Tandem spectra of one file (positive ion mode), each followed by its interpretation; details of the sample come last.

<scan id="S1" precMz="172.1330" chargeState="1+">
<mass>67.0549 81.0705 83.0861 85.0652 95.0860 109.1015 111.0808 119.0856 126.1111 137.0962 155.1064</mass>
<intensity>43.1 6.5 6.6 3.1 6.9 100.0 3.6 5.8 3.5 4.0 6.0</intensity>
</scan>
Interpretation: Likely formula C9H14O2 ([M+NH4]+, ion C9H18NO2+). Observed at 1386 s. CE 35.
Peaks:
- m/z 155.1064 C9H15O2+ (loss of NH3)
- m/z 137.0962 C9H13O+ (loss of H2O + NH3)
- m/z 119.0856 C9H11+ (loss of 2 H2O + NH3)
- m/z 109.1015 C8H13+ (loss of CH5NO2)
- m/z 95.0860 C7H11+ (loss of C2H7NO2)
- m/z 83.0861 C6H11+ (loss of C3H7NO2)
- m/z 81.0705 C6H9+ (loss of C3H9NO2)
- m/z 67.0549 C5H7+

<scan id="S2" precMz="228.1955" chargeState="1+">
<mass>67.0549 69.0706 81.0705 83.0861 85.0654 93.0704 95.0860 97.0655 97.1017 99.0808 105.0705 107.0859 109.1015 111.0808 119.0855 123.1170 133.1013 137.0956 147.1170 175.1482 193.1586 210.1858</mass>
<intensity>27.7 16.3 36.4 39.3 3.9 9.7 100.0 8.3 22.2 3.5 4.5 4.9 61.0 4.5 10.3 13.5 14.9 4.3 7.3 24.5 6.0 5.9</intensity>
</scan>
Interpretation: The ion is C13H26NO2+. Observed at 1386 s. CE 35.
Peaks:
- m/z 210.1858 C13H24NO+ (loss of H2O)
- m/z 193.1586 C13H21O+ (loss of H2O + NH3)
- m/z 175.1482 C13H19+ (loss of 2 H2O + NH3)
- m/z 147.1170 C11H15+ (loss of C2H11NO2)
- m/z 133.1013 C10H13+ (loss of C3H13NO2)
- m/z 123.1170 C9H15+
- m/z 119.0855 C9H11+
- m/z 111.0808 C7H11O+
- m/z 109.1015 C8H13+
- m/z 107.0859 C8H11+
- m/z 105.0705 C8H9+
- m/z 97.1017 C7H13+
- m/z 97.0655 C6H9O+
- m/z 95.0860 C7H11+
- m/z 93.0704 C7H9+
- m/z 83.0861 C6H11+
- m/z 81.0705 C6H9+
- m/z 69.0706 C5H9+
- m/z 67.0549 C5H7+

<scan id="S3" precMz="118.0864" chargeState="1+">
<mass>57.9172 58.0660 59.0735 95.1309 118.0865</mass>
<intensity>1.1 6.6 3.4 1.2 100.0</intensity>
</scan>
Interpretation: The ion is C5H12NO2+. Observed at 1392 s. CE 35.
Peaks:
- m/z 118.0865 C5H12NO2+ precursor
- m/z 58.0660 C3H8N+ (loss of C2H4O2)

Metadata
Sample origin: Mus musculus
Instrument: Thermo Q Exactive Orbitrap
Run details: genotype: wild type; material: placenta; method: HILIC, polarity switching, 13C-glucose tracing; chromatography: HILIC; SeQuant ZIC-HILIC (150 x 2.1mm,5um)
Dataset: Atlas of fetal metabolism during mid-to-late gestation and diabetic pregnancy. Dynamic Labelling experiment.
